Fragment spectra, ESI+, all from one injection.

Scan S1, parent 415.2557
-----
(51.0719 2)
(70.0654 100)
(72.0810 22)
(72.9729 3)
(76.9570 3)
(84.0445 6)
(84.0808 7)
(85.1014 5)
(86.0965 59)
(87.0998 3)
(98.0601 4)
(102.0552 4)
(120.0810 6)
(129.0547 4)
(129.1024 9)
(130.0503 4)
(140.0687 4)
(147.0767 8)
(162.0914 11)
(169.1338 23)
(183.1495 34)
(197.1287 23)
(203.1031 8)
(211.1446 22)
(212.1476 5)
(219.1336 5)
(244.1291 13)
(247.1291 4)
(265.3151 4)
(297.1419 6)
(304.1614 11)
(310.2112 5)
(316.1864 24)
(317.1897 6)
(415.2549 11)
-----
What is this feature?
Peaks explained: 183.1495 C10H19N2O+, 86.0965 C5H12N+, 70.0654 C4H8N+. C19H35N4O6+; most likely C19H34N4O6 as [M+H]+. No structure assigned. Likely class: Polypeptides. RT = 84 s.
Ranked candidates for C19H34N4O6 [M+H]+: CC(C)CC(NC(=O)C1CCCN1C(=O)C(N)C(C)C)C(=O)NC(CO)C(=O)O (in silico), p=0.08; CCC(C)C(NC(=O)C1CCCN1C(=O)C(N)C(C)C)C(=O)NC(CO)C(=O)O (in silico), p=0.06; not listed, p=0.86

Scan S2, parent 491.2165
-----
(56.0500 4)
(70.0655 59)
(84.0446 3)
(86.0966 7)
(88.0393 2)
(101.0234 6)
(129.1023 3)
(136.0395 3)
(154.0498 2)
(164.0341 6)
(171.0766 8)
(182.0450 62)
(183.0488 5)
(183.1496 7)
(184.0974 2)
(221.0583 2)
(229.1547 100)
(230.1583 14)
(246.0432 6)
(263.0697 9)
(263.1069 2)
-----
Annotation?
Fragments: 229.1547 C11H21N2O3+, 182.0450 C8H8NO4+, 70.0655 C4H8N+. The ion is C20H35N4O8S+. Likely class: Polypeptides. RT = 83 s

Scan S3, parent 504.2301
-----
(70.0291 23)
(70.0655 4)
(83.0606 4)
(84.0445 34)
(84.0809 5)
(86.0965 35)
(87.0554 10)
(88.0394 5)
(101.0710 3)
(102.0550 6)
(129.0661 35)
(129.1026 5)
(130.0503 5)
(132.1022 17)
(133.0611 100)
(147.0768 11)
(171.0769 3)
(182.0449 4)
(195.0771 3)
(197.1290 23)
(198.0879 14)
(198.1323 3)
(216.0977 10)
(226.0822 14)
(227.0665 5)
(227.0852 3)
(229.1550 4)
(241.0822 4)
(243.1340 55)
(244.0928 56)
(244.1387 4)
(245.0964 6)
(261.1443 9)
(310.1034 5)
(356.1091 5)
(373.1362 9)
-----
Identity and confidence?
C20H34N5O10+; most likely C20H33N5O10 as [M+H]+. No structure assigned. RT = 80 s

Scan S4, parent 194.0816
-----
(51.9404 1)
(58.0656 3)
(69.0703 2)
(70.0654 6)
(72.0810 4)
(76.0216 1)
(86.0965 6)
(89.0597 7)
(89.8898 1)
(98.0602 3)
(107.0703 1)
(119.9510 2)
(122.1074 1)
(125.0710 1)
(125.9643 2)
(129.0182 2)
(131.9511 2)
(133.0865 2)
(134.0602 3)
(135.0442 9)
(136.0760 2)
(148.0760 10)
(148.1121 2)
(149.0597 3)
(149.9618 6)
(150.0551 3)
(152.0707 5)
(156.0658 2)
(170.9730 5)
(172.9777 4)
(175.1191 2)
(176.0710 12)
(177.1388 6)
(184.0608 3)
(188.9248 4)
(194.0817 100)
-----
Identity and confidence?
Assigned ions: 176.0710 C10H10NO2+, 152.0707 C8H10NO2+, 148.0760 C9H10NO+, 135.0442 C8H7O2+, 89.0597 C4H9O2+, 70.0654 C4H8N+. Tentative composition C10H12NO3+. RT = 74 s

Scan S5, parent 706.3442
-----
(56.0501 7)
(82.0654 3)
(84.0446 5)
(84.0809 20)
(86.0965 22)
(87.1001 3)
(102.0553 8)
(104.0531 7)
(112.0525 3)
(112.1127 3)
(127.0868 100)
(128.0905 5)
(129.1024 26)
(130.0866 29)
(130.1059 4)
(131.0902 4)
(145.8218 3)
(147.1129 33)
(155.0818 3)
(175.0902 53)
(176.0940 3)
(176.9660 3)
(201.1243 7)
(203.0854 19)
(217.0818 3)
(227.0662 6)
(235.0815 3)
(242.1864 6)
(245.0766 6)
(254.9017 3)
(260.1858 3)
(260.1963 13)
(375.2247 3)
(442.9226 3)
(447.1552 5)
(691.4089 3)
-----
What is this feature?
C29H52N7O11S+; most likely C29H51N7O11S as [M+H]+. No structure assigned. Likely class: Polypeptides. RT = 79 s

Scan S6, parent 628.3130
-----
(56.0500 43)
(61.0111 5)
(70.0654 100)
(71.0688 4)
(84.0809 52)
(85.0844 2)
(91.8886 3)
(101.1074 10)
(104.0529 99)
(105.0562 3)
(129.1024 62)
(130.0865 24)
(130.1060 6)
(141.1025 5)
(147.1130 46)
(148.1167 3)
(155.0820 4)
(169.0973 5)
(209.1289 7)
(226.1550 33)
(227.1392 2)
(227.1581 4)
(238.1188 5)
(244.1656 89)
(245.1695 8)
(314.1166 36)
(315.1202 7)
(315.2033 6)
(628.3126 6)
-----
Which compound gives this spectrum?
Fragments: 244.1656 C11H22N3O3+, 129.1024 C6H13N2O+, 104.0529 C4H10NS+, 70.0654 C4H8N+. The ion is C27H46N7O8S+. Likely class: Polypeptides. RT = 80 s

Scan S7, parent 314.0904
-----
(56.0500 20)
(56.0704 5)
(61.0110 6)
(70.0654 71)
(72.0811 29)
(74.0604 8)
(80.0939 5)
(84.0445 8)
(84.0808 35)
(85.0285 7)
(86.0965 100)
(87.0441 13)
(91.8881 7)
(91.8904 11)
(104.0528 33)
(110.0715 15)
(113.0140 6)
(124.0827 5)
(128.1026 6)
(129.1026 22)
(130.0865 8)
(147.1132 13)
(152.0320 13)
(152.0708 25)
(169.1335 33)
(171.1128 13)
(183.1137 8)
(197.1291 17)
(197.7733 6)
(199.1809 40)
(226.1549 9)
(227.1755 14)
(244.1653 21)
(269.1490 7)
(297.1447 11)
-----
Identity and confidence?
The ion is C14H17KN3O3+. Another ion of the same compound would help confirm this. RT = 80 s

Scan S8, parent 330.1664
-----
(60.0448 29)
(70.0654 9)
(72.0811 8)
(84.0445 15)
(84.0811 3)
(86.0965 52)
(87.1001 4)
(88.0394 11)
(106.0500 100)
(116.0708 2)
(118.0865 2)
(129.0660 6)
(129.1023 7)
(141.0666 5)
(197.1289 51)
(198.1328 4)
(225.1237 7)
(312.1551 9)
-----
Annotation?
Fragments: 197.1289 C10H17N2O2+, 106.0500 C3H8NO3+, 88.0394 C3H6NO2+, 86.0965 C5H12N+, 84.0445 C4H6NO+, 60.0448 C2H6NO+. The ion is C14H24N3O6+. Likely class: Carboxylic acids and derivatives. RT = 85 s.
Ranked candidates: Glu-Leu-Ser, CC(C)CC(NC(=O)C(N)CCC(=O)O)C(=O)NC(CO)C(=O)O as [M+H-H2O]+, p=0.12; CC(C)CC(NC(=O)C1CCC(=O)N1)C(=O)NC(CO)C(=O)O as [M+H]+ (in silico), p=0.07; Glu-Ile-Ser, CCC(C)C(NC(=O)C(N)CCC(=O)O)C(=O)NC(CO)C(=O)O as [M+H-H2O]+, p=0.04; not listed, p=0.77

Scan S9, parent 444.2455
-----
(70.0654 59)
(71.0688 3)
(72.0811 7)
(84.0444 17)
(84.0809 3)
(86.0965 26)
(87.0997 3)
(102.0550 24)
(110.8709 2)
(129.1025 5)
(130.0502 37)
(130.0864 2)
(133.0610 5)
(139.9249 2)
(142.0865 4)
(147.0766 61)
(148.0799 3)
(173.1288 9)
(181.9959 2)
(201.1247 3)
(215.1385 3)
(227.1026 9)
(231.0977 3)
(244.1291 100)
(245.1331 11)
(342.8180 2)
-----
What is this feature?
Peaks explained: 244.1291 C10H18N3O4+, 147.0766 C5H11N2O3+, 130.0502 C5H8NO3+, 102.0550 C4H8NO2+, 86.0965 C5H12N+, 70.0654 C4H8N+. C19H34N5O7+; most likely C19H33N5O7 as [M+H]+. No structure assigned. RT = 76 s

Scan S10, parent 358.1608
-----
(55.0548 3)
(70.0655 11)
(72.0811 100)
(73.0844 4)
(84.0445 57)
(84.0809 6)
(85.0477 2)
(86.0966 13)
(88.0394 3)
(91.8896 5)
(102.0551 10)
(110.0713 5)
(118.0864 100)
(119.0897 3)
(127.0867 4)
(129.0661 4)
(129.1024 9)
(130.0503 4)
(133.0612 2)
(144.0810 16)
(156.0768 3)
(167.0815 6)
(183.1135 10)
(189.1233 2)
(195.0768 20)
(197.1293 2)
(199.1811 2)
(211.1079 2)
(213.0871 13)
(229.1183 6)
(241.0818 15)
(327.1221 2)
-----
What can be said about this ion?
Peaks explained: 118.0864 C5H12NO2+, 84.0445 C4H6NO+, 72.0811 C4H10N+. The ion is C15H24N3O7+. RT = 87 s

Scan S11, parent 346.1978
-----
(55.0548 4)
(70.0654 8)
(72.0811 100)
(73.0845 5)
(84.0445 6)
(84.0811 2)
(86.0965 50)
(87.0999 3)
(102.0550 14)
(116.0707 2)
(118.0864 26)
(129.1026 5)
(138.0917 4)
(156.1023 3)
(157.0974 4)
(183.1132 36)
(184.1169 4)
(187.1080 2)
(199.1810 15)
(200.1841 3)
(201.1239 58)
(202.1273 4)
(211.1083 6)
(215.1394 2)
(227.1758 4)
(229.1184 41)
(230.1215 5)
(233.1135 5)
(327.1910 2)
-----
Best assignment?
Assigned ions: 229.1184 C10H17N2O4+, 201.1239 C9H17N2O3+, 183.1132 C9H15N2O2+, 118.0864 C5H12NO2+, 86.0965 C5H12N+, 72.0811 C4H10N+. C15H28N3O6+; most likely C15H27N3O6 as [M+H]+. No structure assigned. RT = 80 s

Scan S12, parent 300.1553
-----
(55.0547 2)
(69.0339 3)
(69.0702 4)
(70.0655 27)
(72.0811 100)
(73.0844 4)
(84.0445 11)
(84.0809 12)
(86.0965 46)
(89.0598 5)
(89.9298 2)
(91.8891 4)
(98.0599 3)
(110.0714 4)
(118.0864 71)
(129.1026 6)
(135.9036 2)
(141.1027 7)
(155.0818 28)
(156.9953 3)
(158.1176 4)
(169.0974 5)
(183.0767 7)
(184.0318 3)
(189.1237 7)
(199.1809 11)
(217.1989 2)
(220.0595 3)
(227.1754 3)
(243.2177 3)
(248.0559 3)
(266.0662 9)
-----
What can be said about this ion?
Assigned ions: 118.0864 C5H12NO2+, 86.0965 C5H12N+, 72.0811 C4H10N+. The ion is C13H22N3O5+. May be an in-source fragment. RT = 72 s

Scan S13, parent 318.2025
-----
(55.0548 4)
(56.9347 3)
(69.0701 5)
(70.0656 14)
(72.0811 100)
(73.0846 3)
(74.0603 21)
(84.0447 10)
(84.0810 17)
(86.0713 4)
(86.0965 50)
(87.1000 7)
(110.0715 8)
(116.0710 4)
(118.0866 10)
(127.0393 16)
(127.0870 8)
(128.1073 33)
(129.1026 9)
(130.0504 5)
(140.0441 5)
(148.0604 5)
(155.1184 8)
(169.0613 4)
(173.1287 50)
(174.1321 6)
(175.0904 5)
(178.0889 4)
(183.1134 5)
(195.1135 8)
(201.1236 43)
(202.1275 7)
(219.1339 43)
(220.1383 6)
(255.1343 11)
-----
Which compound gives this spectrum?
C14H28N3O5+; most likely C14H27N3O5 as [M+H]+. No structure assigned. RT = 79 s.
Ranked candidates for C14H27N3O5 [M+H]+: Val-Thr-Val, CC(C)C(N)C(=O)NC(C(=O)NC(C(=O)O)C(C)C)C(C)O, p=0.49; not listed, p=0.51

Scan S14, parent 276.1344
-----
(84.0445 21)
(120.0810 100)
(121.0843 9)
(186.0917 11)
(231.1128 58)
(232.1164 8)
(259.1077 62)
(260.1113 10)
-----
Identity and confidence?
Fragment formulas: 259.1077 C14H15N2O3+, 231.1128 C13H15N2O2+, 186.0917 C12H12NO+, 120.0810 C8H10N+, 84.0445 C4H6NO+. The ion is C14H18N3O3+. Likely class: Carboxylic acids and derivatives. RT = 78 s

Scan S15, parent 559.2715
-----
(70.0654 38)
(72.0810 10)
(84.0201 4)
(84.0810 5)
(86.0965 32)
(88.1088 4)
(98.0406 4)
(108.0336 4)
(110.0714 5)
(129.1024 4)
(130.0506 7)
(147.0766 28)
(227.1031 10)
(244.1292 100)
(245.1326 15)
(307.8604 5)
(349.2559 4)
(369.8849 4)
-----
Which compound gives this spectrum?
Main product ions: 244.1292 C10H18N3O4+, 147.0766 C5H11N2O3+, 86.0965 C5H12N+, 70.0654 C4H8N+. C23H39N6O10+; most likely C23H38N6O10 as [M+H]+. No structure assigned. Likely class: Polypeptides. RT = 86 s

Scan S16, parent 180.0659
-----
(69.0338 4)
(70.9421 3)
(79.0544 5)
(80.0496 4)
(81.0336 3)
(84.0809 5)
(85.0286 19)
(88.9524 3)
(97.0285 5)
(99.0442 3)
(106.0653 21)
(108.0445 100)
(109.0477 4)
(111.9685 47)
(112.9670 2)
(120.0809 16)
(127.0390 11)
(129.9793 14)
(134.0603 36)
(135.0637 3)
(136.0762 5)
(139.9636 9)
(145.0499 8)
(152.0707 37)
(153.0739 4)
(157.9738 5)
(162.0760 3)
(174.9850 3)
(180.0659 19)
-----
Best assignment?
The ion is C9H10NO3+. RT = 88 s.
Ranked candidates: 2-[2-formyl-5-(hydroxymethyl)pyrrol-1-yl]propanoic acid, CC(C(=O)O)n1c(C=O)ccc1CO as [M+H-H2O]+ (in silico), p=0.09; CC1C(=O)OCc2ccc(C=O)n21 as [M+H]+, p=0.08; not listed, p=0.83

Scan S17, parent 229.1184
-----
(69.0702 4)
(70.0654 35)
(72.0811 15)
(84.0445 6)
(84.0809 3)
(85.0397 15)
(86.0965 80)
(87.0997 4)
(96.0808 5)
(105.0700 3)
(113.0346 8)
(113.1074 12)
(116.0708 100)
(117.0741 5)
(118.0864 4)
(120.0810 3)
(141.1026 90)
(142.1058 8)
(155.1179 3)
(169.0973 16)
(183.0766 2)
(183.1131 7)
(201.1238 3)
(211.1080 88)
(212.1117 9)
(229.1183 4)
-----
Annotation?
Peaks explained: 141.1026 C7H13N2O+, 116.0708 C5H10NO2+. The ion is C10H17N2O4+. Likely class: Carboxylic acids and derivatives. RT = 81 s

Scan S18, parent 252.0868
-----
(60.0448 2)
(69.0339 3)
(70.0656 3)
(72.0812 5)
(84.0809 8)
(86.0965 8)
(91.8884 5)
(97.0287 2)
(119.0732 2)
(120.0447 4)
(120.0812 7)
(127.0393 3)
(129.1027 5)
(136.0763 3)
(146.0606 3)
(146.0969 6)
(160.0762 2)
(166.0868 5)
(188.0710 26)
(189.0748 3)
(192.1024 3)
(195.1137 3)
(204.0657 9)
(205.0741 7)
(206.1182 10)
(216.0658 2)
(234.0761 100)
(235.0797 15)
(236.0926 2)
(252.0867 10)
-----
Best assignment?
Assigned ions: 234.0761 C12H12NO4+, 204.0657 C11H10NO3+, 188.0710 C11H10NO2+. C12H14NO5+; most likely C12H13NO5 as [M+H]+. No structure assigned. RT = 85 s.
Ranked candidates for C12H13NO5 [M+H]+: 2,3-bis(hydroxymethyl)-5-methoxy-1-methylindole-4,7-dione, COC1=CC(=O)c2c(c(CO)c(CO)n2C)C1=O, p=0.10; 2-(1,3-benzoxazol-2-yl)-5-(hydroxymethyl)oxolane-3,4-diol, OCC1OC(c2nc3ccccc3o2)C(O)C1O, p=0.04; not listed, p=0.86

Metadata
Species: Lactobacillus reuteri
Acquired on: Q Exactive
Preparation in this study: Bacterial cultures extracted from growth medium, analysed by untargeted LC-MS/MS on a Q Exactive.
Run details: strain: G000016825 | Limosilactobacillus reuteri CF48-3A
Data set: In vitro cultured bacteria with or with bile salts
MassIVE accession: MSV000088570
